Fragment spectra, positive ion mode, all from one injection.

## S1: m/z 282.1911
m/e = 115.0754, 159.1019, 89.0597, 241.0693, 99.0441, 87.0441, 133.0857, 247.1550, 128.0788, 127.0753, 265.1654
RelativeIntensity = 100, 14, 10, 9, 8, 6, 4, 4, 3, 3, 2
C12H28NO6+; most likely C12H24O6 as [M+NH4]+. No structure assigned. Retention 3.7 min.
Peak assignments: m/z 115.0754 C6H11O2+; m/z 99.0441 C5H7O2+; m/z 89.0597 C4H9O2+; m/z 87.0441 C4H7O2+
Candidates for C12H24O6 [M+NH4]+, with the chance of each: 2-[2-[2-(2-hydroxyethoxy)ethoxy]ethoxy]ethyl butanoate, CCCC(=O)OCCOCCOCCOCCO 26%; CC(=O)CCOCCOCCOCCOCCO 13%; CC(C)C(=O)OCCOCCOCCOCCO 13%; other 48%

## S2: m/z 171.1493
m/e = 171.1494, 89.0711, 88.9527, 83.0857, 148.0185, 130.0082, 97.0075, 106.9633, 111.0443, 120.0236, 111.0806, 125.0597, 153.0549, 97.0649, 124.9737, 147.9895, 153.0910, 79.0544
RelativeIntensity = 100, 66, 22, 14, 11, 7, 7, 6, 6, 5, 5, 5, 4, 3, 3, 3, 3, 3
C9H19N2O+; most likely C9H18N2O as [M+H]+. No structure assigned. Retention 1.9 min.
Peak assignments: m/z 171.1494 C9H19N2O+ precursor; m/z 111.0806 C7H11O+ loss of C2H8N2; m/z 97.0649 C6H9O+ loss of C3H10N2; m/z 89.0711 C3H9N2O+ loss of C6H10; m/z 83.0857 C6H11+ loss of C3H8N2O; m/z 79.0544 C6H7+ loss of C3H12N2O

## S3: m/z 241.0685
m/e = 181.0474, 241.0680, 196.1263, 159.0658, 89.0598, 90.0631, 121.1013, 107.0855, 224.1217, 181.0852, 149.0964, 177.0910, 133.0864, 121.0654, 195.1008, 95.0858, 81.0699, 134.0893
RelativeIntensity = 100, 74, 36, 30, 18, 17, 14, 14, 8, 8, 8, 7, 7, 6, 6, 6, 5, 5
C9H14NaO6+; most likely C9H14O6 as [M+Na]+. No structure assigned. Retention 2.6 min.
Peak assignments: m/z 241.0680 C9H14NaO6+ precursor; m/z 181.0474 C7H10NaO4+ loss of C2H4O2; m/z 159.0658 C7H11O4+ loss of C2H3NaO2; m/z 133.0864 C6H13O3+; m/z 121.0654 C8H9O+; m/z 95.0858 C7H11+; m/z 89.0598 C4H9O2+; m/z 81.0699 C6H9+
Candidates for C9H14O6 [M+Na]+, with the chance of each: triacetin, CC(=O)OCC(COC(C)=O)OC(C)=O 34%; other 66%

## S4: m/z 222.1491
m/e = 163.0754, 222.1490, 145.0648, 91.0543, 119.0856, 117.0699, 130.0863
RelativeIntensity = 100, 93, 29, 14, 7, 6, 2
The ion is C13H20NO2+. Retention 2.4 min.
Peak assignments: m/z 222.1490 C13H20NO2+ precursor; m/z 163.0754 C10H11O2+ loss of C3H9N; m/z 145.0648 C10H9O+ loss of C3H11NO; m/z 119.0856 C9H11+; m/z 117.0699 C9H9+; m/z 91.0543 C7H7+

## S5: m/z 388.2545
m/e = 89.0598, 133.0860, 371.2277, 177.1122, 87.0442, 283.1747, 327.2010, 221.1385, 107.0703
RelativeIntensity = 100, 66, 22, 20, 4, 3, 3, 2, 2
[M+NH4]+ of C16H34O9: Octaethylene glycol, OCCOCCOCCOCCOCCOCCOCCOCCO. Class: Organooxygen compounds. Retention 3.5 min.
Peak assignments: m/z 371.2277 C16H35O9+ loss of NH3; m/z 177.1122 C8H17O4+ (piece *CCOCCOCCOCCO); m/z 133.0860 C6H13O3+ (piece *CCOCCOCCO); m/z 89.0598 C4H9O2+ (piece *CCOCCO); m/z 87.0442 C4H7O2+
Candidates for C16H34O9 [M+NH4]+, with the chance of each: Octaethylene glycol, OCCOCCOCCOCCOCCOCCOCCOCCO 91%; other 9%

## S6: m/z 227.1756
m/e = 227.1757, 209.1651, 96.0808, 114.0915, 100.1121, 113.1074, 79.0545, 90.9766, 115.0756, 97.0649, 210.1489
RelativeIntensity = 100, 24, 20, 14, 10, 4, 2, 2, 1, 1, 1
The ion is C12H23N2O2+. Retention 2.4 min.
Peak assignments: m/z 227.1757 C12H23N2O2+ precursor; m/z 209.1651 C12H21N2O+ loss of H2O; m/z 115.0756 C6H11O2+; m/z 114.0915 C6H12NO+; m/z 113.1074 C6H13N2+; m/z 100.1121 C6H14N+; m/z 96.0808 C6H10N+; m/z 79.0545 C6H7+

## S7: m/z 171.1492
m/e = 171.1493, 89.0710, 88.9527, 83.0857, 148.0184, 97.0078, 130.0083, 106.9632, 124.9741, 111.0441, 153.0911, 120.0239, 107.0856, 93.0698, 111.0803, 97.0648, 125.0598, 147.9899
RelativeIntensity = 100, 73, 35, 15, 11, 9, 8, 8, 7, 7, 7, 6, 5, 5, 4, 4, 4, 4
C9H19N2O+; most likely C9H18N2O as [M+H]+. No structure assigned. Retention 3.6 min.
Peak assignments: m/z 171.1493 C9H19N2O+ precursor; m/z 111.0803 C7H11O+ loss of C2H8N2; m/z 107.0856 C8H11+ loss of CH8N2O; m/z 97.0648 C6H9O+ loss of C3H10N2; m/z 93.0698 C7H9+ loss of C2H10N2O; m/z 89.0710 C3H9N2O+ loss of C6H10; m/z 83.0857 C6H11+ loss of C3H8N2O

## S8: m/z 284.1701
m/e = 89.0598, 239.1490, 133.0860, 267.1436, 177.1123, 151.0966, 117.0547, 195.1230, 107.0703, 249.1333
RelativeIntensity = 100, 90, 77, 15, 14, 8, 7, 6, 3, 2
C11H26NO7+; most likely C11H22O7 as [M+NH4]+. No structure assigned. Retention 3.3 min.
Peak assignments: m/z 267.1436 C11H23O7+ loss of NH3; m/z 239.1490 C10H23O6+ loss of CH3NO; m/z 195.1230 C8H19O5+ loss of C3H7NO2; m/z 177.1123 C8H17O4+; m/z 151.0966 C6H15O4+; m/z 133.0860 C6H13O3+; m/z 117.0547 C5H9O3+; m/z 89.0598 C4H9O2+
Candidates for C11H22O7 [M+NH4]+, with the chance of each: O=COCCOCCOCCOCCOCCO (in silico) 21%; other 79%

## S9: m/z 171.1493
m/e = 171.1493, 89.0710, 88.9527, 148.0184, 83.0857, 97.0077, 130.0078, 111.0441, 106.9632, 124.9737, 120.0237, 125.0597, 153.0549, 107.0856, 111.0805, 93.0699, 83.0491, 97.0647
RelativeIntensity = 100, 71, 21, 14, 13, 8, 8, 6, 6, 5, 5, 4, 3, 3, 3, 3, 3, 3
C9H19N2O+; most likely C9H18N2O as [M+H]+. No structure assigned. Retention 2.2 min.
Peak assignments: m/z 171.1493 C9H19N2O+ precursor; m/z 107.0856 C8H11+ loss of CH8N2O; m/z 89.0710 C3H9N2O+ loss of C6H10; m/z 83.0857 C6H11+ loss of C3H8N2O

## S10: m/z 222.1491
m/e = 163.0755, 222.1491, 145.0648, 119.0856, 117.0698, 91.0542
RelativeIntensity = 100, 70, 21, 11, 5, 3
The ion is C13H20NO2+. Retention 3.1 min.
Peak assignments: m/z 222.1491 C13H20NO2+ precursor; m/z 163.0755 C10H11O2+ loss of C3H9N; m/z 145.0648 C10H9O+ loss of C3H11NO; m/z 119.0856 C9H11+; m/z 117.0698 C9H9+

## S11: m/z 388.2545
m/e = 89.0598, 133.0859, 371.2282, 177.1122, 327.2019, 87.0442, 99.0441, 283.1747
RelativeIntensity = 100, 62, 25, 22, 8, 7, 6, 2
[M+NH4]+ of C16H34O9: Octaethylene glycol, OCCOCCOCCOCCOCCOCCOCCOCCO. Class: Organooxygen compounds. Retention 3.2 min.
Peak assignments: m/z 371.2282 C16H35O9+ loss of NH3; m/z 327.2019 C14H31O8+ (piece *OCCOCCOCCOCCOCCOCCOCCO); m/z 177.1122 C8H17O4+ (piece *CCOCCOCCOCCO); m/z 133.0859 C6H13O3+ (piece *CCOCCOCCO); m/z 99.0441 C5H7O2+; m/z 89.0598 C4H9O2+ (piece *CCOCCO); m/z 87.0442 C4H7O2+
Candidates for C16H34O9 [M+NH4]+, with the chance of each: Octaethylene glycol, OCCOCCOCCOCCOCCOCCOCCOCCO 91%; other 9%

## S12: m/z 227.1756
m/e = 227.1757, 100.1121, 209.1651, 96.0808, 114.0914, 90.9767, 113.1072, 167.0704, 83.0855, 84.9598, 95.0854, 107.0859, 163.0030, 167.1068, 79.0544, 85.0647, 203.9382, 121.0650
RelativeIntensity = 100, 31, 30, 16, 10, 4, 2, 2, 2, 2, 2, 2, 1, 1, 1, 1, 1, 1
The ion is C12H23N2O2+. Retention 2.5 min.
Peak assignments: m/z 227.1757 C12H23N2O2+ precursor; m/z 209.1651 C12H21N2O+ loss of H2O; m/z 114.0914 C6H12NO+; m/z 113.1072 C6H13N2+; m/z 107.0859 C8H11+; m/z 100.1121 C6H14N+; m/z 96.0808 C6H10N+; m/z 95.0854 C7H11+; m/z 83.0855 C6H11+

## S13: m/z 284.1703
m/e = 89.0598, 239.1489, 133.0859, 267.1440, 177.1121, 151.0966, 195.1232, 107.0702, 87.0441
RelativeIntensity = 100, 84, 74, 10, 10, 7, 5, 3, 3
The ion is C11H26NO7+. Retention 3.2 min.
Peak assignments: m/z 267.1440 C11H23O7+ loss of NH3; m/z 239.1489 C10H23O6+ loss of CH3NO; m/z 195.1232 C8H19O5+ loss of C3H7NO2; m/z 177.1121 C8H17O4+; m/z 151.0966 C6H15O4+; m/z 133.0859 C6H13O3+; m/z 89.0598 C4H9O2+

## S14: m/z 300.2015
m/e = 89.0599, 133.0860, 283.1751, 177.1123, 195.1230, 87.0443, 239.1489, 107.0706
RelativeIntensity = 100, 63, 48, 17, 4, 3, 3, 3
[M+NH4]+ of C12H26O7: Hexaethylene glycol, OCCOCCOCCOCCOCCOCCO. Retention 2.8 min.
Peak assignments: m/z 283.1751 C12H27O7+ loss of NH3; m/z 195.1230 C8H19O5+ (piece *OCCOCCOCCOCCO); m/z 133.0860 C6H13O3+ (piece *CCOCCOCCO); m/z 89.0599 C4H9O2+ (piece *CCOCCO)
Candidates for C12H26O7 [M+NH4]+, with the chance of each: Hexaethylene glycol, OCCOCCOCCOCCOCCOCCO 95%; other 5%

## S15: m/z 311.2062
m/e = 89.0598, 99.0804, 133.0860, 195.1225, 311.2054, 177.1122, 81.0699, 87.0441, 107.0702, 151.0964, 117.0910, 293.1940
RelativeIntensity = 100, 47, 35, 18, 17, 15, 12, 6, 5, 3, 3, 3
C14H31O7+; most likely C14H30O7 as [M+H]+. No structure assigned. Class: Organooxygen compounds. Retention 3.9 min.
Peak assignments: m/z 311.2054 C14H31O7+ precursor; m/z 195.1225 C8H19O5+; m/z 177.1122 C8H17O4+; m/z 133.0860 C6H13O3+; m/z 107.0702 C4H11O3+; m/z 99.0804 C6H11O+; m/z 89.0598 C4H9O2+; m/z 87.0441 C4H7O2+; m/z 81.0699 C6H9+
Candidates for C14H30O7 [M+H]+, with the chance of each: CCC(CO)(CO)COCCOCCOCCOCCO 49%; other 51%

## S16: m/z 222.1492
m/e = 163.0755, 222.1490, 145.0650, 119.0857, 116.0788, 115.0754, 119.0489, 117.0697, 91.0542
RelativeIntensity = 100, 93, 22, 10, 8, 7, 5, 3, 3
The ion is C13H20NO2+. Retention 3.2 min.
Peak assignments: m/z 222.1490 C13H20NO2+ precursor; m/z 163.0755 C10H11O2+ loss of C3H9N; m/z 145.0650 C10H9O+ loss of C3H11NO; m/z 119.0857 C9H11+; m/z 119.0489 C8H7O+; m/z 115.0754 C6H11O2+

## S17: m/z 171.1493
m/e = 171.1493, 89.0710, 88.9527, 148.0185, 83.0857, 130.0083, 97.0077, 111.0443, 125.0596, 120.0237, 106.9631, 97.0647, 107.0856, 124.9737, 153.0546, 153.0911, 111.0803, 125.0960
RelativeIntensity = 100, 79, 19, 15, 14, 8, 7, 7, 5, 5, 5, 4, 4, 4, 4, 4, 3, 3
C9H19N2O+; most likely C9H18N2O as [M+H]+. No structure assigned. Retention 1.5 min.
Peak assignments: m/z 171.1493 C9H19N2O+ precursor; m/z 125.0960 C8H13O+ loss of CH6N2; m/z 111.0803 C7H11O+ loss of C2H8N2; m/z 107.0856 C8H11+ loss of CH8N2O; m/z 97.0647 C6H9O+ loss of C3H10N2; m/z 89.0710 C3H9N2O+ loss of C6H10; m/z 83.0857 C6H11+ loss of C3H8N2O

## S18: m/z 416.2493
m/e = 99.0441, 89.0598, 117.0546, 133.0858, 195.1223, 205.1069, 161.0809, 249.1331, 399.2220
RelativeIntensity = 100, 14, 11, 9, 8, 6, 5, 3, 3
C17H38NO10+; most likely C17H34O10 as [M+NH4]+. No structure assigned. Class: Carboxylic acids and derivatives. Retention 3.9 min.
Peak assignments: m/z 205.1069 C9H17O5+; m/z 195.1223 C8H19O5+; m/z 161.0809 C7H13O4+; m/z 133.0858 C6H13O3+; m/z 117.0546 C5H9O3+; m/z 99.0441 C5H7O2+; m/z 89.0598 C4H9O2+
Candidates for C17H34O10 [M+NH4]+, with the chance of each: O=C(O)CCOCCOCCOCCOCCOCCOCCOCCO 26%; O=C(CCOCCOCCOCCOCCOCCOCCO)OCCO (in silico) 5%; O=C(CCOCCOCCOCCOCCO)OCCOCCOCCO (in silico) 3%; other 66%

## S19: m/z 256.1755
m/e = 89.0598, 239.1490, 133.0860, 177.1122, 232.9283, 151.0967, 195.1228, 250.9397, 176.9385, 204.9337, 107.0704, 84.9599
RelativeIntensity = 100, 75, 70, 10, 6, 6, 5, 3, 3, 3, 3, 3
[M+NH4]+ of C10H22O6: pentaethylene glycol, OCCOCCOCCOCCOCCO. Class: Organooxygen compounds. Retention 2.3 min.
Peak assignments: m/z 239.1490 C10H23O6+ loss of NH3; m/z 195.1228 C8H19O5+ (piece *OCCOCCOCCOCCO); m/z 177.1122 C8H17O4+ (piece *CCOCCOCCOCCO); m/z 151.0967 C6H15O4+ (piece *OCCOCCOCCO); m/z 133.0860 C6H13O3+ (piece *CCOCCOCCO); m/z 89.0598 C4H9O2+ (piece *CCOCCO)
Candidates for C10H22O6 [M+NH4]+, with the chance of each: pentaethylene glycol, OCCOCCOCCOCCOCCO 91%; other 9%

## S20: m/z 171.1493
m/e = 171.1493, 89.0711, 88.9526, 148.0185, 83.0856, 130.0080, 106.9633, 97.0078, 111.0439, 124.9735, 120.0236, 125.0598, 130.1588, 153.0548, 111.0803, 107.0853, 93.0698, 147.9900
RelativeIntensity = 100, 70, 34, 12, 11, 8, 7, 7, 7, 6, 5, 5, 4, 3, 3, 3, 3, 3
C9H19N2O+; most likely C9H18N2O as [M+H]+. No structure assigned. Retention 2.9 min.
Peak assignments: m/z 171.1493 C9H19N2O+ precursor; m/z 111.0803 C7H11O+ loss of C2H8N2; m/z 107.0853 C8H11+ loss of CH8N2O; m/z 93.0698 C7H9+ loss of C2H10N2O; m/z 89.0711 C3H9N2O+ loss of C6H10; m/z 83.0856 C6H11+ loss of C3H8N2O

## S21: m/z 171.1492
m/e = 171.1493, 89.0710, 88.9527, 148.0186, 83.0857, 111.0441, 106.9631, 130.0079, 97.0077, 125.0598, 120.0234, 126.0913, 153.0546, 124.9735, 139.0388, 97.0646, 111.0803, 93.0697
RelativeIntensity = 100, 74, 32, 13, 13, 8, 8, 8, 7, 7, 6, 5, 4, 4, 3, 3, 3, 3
C9H19N2O+; most likely C9H18N2O as [M+H]+. No structure assigned. Retention 2.4 min.
Peak assignments: m/z 171.1493 C9H19N2O+ precursor; m/z 126.0913 C7H12NO+ loss of C2H7N; m/z 111.0803 C7H11O+ loss of C2H8N2; m/z 97.0646 C6H9O+ loss of C3H10N2; m/z 89.0710 C3H9N2O+ loss of C6H10; m/z 83.0857 C6H11+ loss of C3H8N2O

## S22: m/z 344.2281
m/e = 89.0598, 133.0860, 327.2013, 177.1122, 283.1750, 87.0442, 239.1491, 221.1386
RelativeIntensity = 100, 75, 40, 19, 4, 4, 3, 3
[M+NH4]+ of C14H30O8: heptaethylene glycol, OCCOCCOCCOCCOCCOCCOCCO. Retention 3.3 min.
Peak assignments: m/z 327.2013 C14H31O8+ loss of NH3; m/z 177.1122 C8H17O4+ (piece *CCOCCOCCOCCO); m/z 133.0860 C6H13O3+ (piece *CCOCCOCCO); m/z 89.0598 C4H9O2+ (piece *CCOCCO)
Candidates for C14H30O8 [M+NH4]+, with the chance of each: heptaethylene glycol, OCCOCCOCCOCCOCCOCCOCCO 96%; other 4%

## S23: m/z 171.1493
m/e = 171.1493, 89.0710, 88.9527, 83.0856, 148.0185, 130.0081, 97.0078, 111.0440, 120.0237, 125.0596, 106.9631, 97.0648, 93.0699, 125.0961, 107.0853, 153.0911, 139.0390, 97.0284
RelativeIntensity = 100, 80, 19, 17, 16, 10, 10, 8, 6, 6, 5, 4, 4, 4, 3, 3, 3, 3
C9H19N2O+; most likely C9H18N2O as [M+H]+. No structure assigned. Retention 1.3 min.
Peak assignments: m/z 171.1493 C9H19N2O+ precursor; m/z 125.0961 C8H13O+ loss of CH6N2; m/z 107.0853 C8H11+ loss of CH8N2O; m/z 97.0648 C6H9O+ loss of C3H10N2; m/z 93.0699 C7H9+ loss of C2H10N2O; m/z 89.0710 C3H9N2O+ loss of C6H10; m/z 83.0856 C6H11+ loss of C3H8N2O

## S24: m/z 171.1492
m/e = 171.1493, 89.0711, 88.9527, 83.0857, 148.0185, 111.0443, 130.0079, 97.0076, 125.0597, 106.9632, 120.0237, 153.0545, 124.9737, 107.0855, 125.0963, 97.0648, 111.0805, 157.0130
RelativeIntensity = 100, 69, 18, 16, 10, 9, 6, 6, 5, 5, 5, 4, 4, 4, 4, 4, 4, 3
C9H19N2O+; most likely C9H18N2O as [M+H]+. No structure assigned. Retention 1.8 min.
Peak assignments: m/z 171.1493 C9H19N2O+ precursor; m/z 125.0963 C8H13O+ loss of CH6N2; m/z 111.0805 C7H11O+ loss of C2H8N2; m/z 107.0855 C8H11+ loss of CH8N2O; m/z 97.0648 C6H9O+ loss of C3H10N2; m/z 89.0711 C3H9N2O+ loss of C6H10; m/z 83.0857 C6H11+ loss of C3H8N2O

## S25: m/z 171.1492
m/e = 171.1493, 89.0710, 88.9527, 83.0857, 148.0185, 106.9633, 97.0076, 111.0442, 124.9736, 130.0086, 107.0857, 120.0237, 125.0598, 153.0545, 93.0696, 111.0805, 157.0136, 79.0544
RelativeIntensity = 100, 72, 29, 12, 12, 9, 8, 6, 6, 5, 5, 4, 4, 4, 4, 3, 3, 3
C9H19N2O+; most likely C9H18N2O as [M+H]+. No structure assigned. Retention 3.3 min.
Peak assignments: m/z 171.1493 C9H19N2O+ precursor; m/z 111.0805 C7H11O+ loss of C2H8N2; m/z 107.0857 C8H11+ loss of CH8N2O; m/z 93.0696 C7H9+ loss of C2H10N2O; m/z 89.0710 C3H9N2O+ loss of C6H10; m/z 83.0857 C6H11+ loss of C3H8N2O

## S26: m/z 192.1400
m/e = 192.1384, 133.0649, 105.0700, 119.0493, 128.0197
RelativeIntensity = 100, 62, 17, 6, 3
The ion is C12H18NO+. Retention 1.6 min.
Peak assignments: m/z 192.1384 C12H18NO+ precursor; m/z 133.0649 C9H9O+ loss of C3H9N; m/z 119.0493 C8H7O+ loss of C4H11N; m/z 105.0700 C8H9+ loss of C4H9NO

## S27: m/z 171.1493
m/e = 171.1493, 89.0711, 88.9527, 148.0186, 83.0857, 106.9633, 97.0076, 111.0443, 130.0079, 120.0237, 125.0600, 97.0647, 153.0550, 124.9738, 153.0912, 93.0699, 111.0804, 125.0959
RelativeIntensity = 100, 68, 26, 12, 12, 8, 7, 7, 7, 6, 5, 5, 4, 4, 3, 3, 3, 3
C9H19N2O+; most likely C9H18N2O as [M+H]+. No structure assigned. Retention 2.3 min.
Peak assignments: m/z 171.1493 C9H19N2O+ precursor; m/z 125.0959 C8H13O+ loss of CH6N2; m/z 111.0804 C7H11O+ loss of C2H8N2; m/z 97.0647 C6H9O+ loss of C3H10N2; m/z 93.0699 C7H9+ loss of C2H10N2O; m/z 89.0711 C3H9N2O+ loss of C6H10; m/z 83.0857 C6H11+ loss of C3H8N2O

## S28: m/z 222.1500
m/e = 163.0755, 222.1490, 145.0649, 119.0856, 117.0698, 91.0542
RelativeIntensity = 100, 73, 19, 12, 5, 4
The ion is C13H20NO2+. Retention 3.0 min.
Peak assignments: m/z 222.1490 C13H20NO2+ precursor; m/z 163.0755 C10H11O2+ loss of C3H9N; m/z 145.0649 C10H9O+ loss of C3H11NO; m/z 119.0856 C9H11+; m/z 117.0698 C9H9+

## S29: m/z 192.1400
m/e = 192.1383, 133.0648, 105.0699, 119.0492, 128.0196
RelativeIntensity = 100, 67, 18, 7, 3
The ion is C12H18NO+. Retention 1.9 min.
Peak assignments: m/z 192.1383 C12H18NO+ precursor; m/z 133.0648 C9H9O+ loss of C3H9N; m/z 119.0492 C8H7O+ loss of C4H11N; m/z 105.0699 C8H9+ loss of C4H9NO

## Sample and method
Source given for the study: environmental samples
Acquired on: Q Exactive
Study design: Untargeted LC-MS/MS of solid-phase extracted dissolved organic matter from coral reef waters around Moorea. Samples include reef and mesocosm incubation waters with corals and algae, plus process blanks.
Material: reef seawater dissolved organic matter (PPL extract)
Setting: coral reef, Moorea
Extract: solid-phase extraction (PPL)
Data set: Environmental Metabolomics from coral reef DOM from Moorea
